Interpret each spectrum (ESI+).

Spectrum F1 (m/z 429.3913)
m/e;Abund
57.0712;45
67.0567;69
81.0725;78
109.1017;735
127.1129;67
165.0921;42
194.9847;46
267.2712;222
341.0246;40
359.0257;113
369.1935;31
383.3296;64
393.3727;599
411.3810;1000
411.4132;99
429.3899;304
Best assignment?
Likely formula C26H52O4 ([M+H]+, ion C26H53O4+). RT = 4.6 min

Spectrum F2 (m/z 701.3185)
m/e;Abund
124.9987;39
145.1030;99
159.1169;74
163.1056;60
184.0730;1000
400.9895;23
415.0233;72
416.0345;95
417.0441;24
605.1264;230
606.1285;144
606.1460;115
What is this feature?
Ion C37H40F3N8O3+; neutral C37H39F3N8O3, RDBE 21; structure open. RT = 5.9 min

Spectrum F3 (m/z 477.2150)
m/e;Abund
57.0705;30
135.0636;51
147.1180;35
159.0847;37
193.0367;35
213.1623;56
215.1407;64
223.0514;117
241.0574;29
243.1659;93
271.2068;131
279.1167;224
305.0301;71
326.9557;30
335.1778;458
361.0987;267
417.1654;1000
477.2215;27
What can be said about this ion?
Not annotated. RT = 4.7 min

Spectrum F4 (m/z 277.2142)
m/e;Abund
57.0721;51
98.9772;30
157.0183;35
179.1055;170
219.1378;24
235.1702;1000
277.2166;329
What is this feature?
Likely formula C18H28O2 ([M+H]+, ion C18H29O2+). RT = 5.7 min

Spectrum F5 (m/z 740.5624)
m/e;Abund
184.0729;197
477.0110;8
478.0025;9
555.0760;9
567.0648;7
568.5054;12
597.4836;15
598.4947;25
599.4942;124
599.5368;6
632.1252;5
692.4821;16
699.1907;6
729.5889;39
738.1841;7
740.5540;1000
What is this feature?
Composition C42H79NO7P+; not identified further. RT = 6.0 min

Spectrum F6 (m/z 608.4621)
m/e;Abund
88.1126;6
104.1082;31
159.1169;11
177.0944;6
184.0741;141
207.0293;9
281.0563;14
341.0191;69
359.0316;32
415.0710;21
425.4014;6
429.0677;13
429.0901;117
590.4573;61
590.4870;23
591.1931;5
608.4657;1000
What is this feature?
Level 3: LPC 24:0 | C32H66NO7P | [M+H]+. RT = 5.1 min

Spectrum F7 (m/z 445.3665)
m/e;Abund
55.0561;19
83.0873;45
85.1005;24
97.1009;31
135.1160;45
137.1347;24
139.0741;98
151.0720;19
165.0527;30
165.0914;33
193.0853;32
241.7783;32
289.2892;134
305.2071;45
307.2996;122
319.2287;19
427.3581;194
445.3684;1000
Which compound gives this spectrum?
Composition C29H49O3+; not identified further. RT = 5.1 min

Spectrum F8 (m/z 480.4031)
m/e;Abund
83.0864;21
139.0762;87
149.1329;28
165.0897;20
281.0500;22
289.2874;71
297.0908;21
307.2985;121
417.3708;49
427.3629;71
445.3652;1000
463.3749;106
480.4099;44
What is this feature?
Best ion formula, uncertain: C29H54NO4+. RT = 5.1 min

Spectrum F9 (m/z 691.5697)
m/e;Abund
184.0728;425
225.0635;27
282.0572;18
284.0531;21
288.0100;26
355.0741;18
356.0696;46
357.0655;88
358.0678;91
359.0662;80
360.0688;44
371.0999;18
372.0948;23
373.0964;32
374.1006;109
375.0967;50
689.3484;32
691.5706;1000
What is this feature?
sphingomyelin; SM 33:0;O2; C38H79N2O6P; [M+H]+. RT = 5.8 min

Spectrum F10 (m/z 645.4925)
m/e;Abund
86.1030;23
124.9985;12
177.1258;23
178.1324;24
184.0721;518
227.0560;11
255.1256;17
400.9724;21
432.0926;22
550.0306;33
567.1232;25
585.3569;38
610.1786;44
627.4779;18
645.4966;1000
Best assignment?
Fragments are those of a sphingomyelin. Mass fits SM 30:2;O2, C35H69N2O6P, as [M+H]+. RT = 3.8 min

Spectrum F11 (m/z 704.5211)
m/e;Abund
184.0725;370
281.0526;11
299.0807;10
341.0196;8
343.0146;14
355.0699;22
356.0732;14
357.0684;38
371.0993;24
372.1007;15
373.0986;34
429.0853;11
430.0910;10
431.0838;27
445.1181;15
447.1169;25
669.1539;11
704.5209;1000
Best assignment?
[M+H]+ of PC 30:1, C38H74NO8P (rule-based lipid annotation). Sum composition; the individual chains are not resolved. RT = 5.5 min

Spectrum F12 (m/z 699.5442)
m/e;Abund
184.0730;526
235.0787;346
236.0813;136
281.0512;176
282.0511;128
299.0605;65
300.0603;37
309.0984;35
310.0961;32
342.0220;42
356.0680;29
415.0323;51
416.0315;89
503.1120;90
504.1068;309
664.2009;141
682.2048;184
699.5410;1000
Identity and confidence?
Level 3: SM 34:3;O2 | C39H75N2O6P | [M+H]+. RT = 5.0 min

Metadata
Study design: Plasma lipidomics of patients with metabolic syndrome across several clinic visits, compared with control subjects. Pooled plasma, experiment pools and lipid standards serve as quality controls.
Run type: pooled QC
Data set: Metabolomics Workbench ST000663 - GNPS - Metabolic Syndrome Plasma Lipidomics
